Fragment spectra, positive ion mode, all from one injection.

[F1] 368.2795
mz:85.0282 int:1000 = C4H5O2+
mz:101.0595 int:414 = C5H9O2+
mz:368.2785 int:206 = precursor
mz:60.0806 int:92 = C3H10N+
mz:123.1166 int:80 = C9H15+
mz:109.1011 int:64 = C8H13+
mz:95.0851 int:62 = C7H11+
mz:73.9365 int:57
mz:110.0562 int:53
-> The ion is C21H38NO4+. Class: Fatty Acyls. (p = 1.00). tR 12.0 min.

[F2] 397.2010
mz:119.0850 int:1000 = C9H11+
mz:120.0884 int:576
mz:133.0640 int:43 = C9H9O+
mz:69.0333 int:27
-> The ion is C24H29O5+. (p = 0.96). tR 11.9 min.
Chance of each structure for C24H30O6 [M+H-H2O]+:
Dimethyldibenzylidene sorbitol, Cc1ccc(C2OC3COC(c4ccc(C)c(C)c4)OC3C(C(O)CO)O2)cc1C, p=0.21
Cc1ccc(C)c(C2OC3COC(c4cc(C)ccc4C)OC3C(C(O)CO)O2)c1, p=0.07
not listed, p=0.72

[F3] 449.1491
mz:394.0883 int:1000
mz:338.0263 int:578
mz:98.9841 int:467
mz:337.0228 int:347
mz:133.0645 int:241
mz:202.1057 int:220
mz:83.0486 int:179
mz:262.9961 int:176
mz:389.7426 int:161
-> Not annotated. tR 11.0 min.

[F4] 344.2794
mz:85.0283 int:1000 = C4H5O2+
mz:344.2798 int:163 = precursor
mz:60.0808 int:123 = C3H10N+
mz:144.1014 int:59 = C7H14NO2+
mz:124.8946 int:39
mz:57.0700 int:37
-> The ion is C19H38NO4+. Class: Fatty Acyls. (p = 1.00). tR 12.2 min.

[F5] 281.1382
mz:135.0798 int:1000 = C9H11O+
mz:107.0850 int:770 = C8H11+
mz:69.0332 int:464 = C4H5O+
mz:57.0333 int:203 = C3H5O+
mz:85.0280 int:194 = C4H5O2+
mz:61.0282 int:174 = C2H5O2+
mz:83.0488 int:170 = C5H7O+
mz:111.0435 int:116 = C6H7O2+
mz:119.0850 int:98 = C9H11+
mz:91.0386 int:79 = C3H7O3+
mz:129.0539 int:70 = C6H9O3+
mz:81.0332 int:61 = C5H5O+
mz:99.0435 int:48 = C5H7O2+
mz:55.0541 int:47 = C4H7+
mz:133.0642 int:42 = C9H9O+
mz:73.0281 int:32
mz:105.0693 int:31
mz:91.0541 int:29
mz:147.0645 int:27
mz:87.0437 int:24
mz:71.0489 int:24
mz:109.0644 int:23
-> The ion is C15H21O5+. (p = 1.00). tR 12.3 min.
Chance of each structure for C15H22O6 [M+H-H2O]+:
Cc1ccc(C2OC(CO)C(O)C(C(O)CO)O2)cc1C, p=0.27
Cc1ccc(C2OCC(O)C(C(O)C(O)CO)O2)cc1C, p=0.09
Cc1ccc(C2OCC(O)C(C(O)C(O)CO)O2)c(C)c1, p=0.07
not listed, p=0.57

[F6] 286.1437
mz:201.0544 int:1000 = C12H9O3+ from *C(=O)C=CC=Cc1ccc2c(c1)OCO2
mz:135.0437 int:252 = C8H7O2+
mz:286.1439 int:221 = precursor
mz:112.0755 int:86 = C6H10NO+ from *C(=O)N1CCCCC1
mz:143.0486 int:58 = C10H7O+
mz:69.0696 int:54 = C5H9+
mz:171.0440 int:52 = C11H7O2+
mz:86.0963 int:47 = C5H12N+ from *N1CCCCC1
mz:84.0804 int:47 = C5H10N+ tetrahydropyridinium (piperidine type)
mz:173.0591 int:41 = C11H9O2+ from *C=CC=Cc1ccc2c(c1)OCO2
mz:201.0327 int:31
mz:151.0985 int:27
-> [M+H]+, C17H19NO3, O=C(C=CC=Cc1ccc2c(c1)OCO2)N1CCCCC1, Piperine [level 2] A positional isomer or stereoisomer could give the same spectrum. Belongs to Alkaloids and derivatives. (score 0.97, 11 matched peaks). tR 11.1 min.

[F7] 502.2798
mz:88.1118 int:1000
mz:88.0754 int:911
mz:119.0851 int:279 = C9H11+
mz:135.0799 int:48 = C9H11O+
mz:88.0502 int:20
mz:70.0649 int:20
-> The ion is best explained as C28H40NO7+. tR 12.2 min.

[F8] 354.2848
mz:103.0748 int:1000 = C5H11O2+
mz:87.0436 int:236 = C4H7O2+
mz:59.0489 int:228 = C3H7O+
mz:246.8254 int:58
mz:59.0517 int:54
mz:81.0694 int:50 = C6H9+
-> C17H40NO6+; most likely C17H36O6 as [M+NH4]+. No structure assigned. Class: Organooxygen compounds. (p = 0.92). tR 12.3 min.
Chance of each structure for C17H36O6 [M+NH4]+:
CCCCOCCOCCOCOCCOCCOCCCC, p=0.24
not listed, p=0.76

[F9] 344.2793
mz:85.0281 int:1000 = C4H5O2+
mz:60.0807 int:119 = C3H10N+
mz:344.2780 int:98 = precursor
mz:198.9938 int:48
mz:105.0338 int:46 = C7H5O+
mz:117.0512 int:46
-> The ion is C19H38NO4+. Class: Fatty Acyls. (p = 1.00). tR 11.8 min.

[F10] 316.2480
mz:216.1224 int:1000 = C10H18NO4+
mz:85.0280 int:830 = C4H5O2+
mz:102.0909 int:612 = C5H12NO+
mz:176.0910 int:328 = C7H14NO4+
mz:123.1162 int:282 = C9H15+
mz:159.0646 int:176 = C7H11O4+
mz:115.0385 int:129 = C5H7O3+
mz:57.0699 int:94 = C4H9+
mz:81.0696 int:90 = C6H9+
mz:316.2484 int:83 = precursor
mz:60.0806 int:71 = C3H10N+
mz:85.0645 int:68 = C5H9O+
mz:216.1003 int:68
mz:155.1434 int:47 = C10H19O+
mz:187.8895 int:44
mz:74.0343 int:44
mz:62.0599 int:42 = C2H8NO+
-> The ion is C17H34NO4+. Class: Fatty Acyls. (p = 0.94). tR 11.4 min.

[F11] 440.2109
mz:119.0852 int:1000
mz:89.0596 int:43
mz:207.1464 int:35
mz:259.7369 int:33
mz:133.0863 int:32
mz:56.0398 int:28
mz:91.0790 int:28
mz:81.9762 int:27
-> No annotation. tR 12.2 min.

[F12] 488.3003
mz:119.0853 int:1000 = C9H11+
mz:74.0963 int:978 = C4H12N+
mz:135.0802 int:195 = C9H11O+
mz:74.0599 int:61 = C3H8NO+
mz:415.2124 int:24
mz:129.0544 int:24
mz:281.1380 int:24
mz:147.0648 int:22
-> The ion is best explained as C28H42NO6+. tR 11.9 min.

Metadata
Organism: Homo sapiens
Instrument: Orbitrap Eclipse
Material: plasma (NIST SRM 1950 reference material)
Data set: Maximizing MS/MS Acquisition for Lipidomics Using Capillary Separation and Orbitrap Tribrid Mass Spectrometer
Tags: lipidomics, nanoLC, tribrid instrument
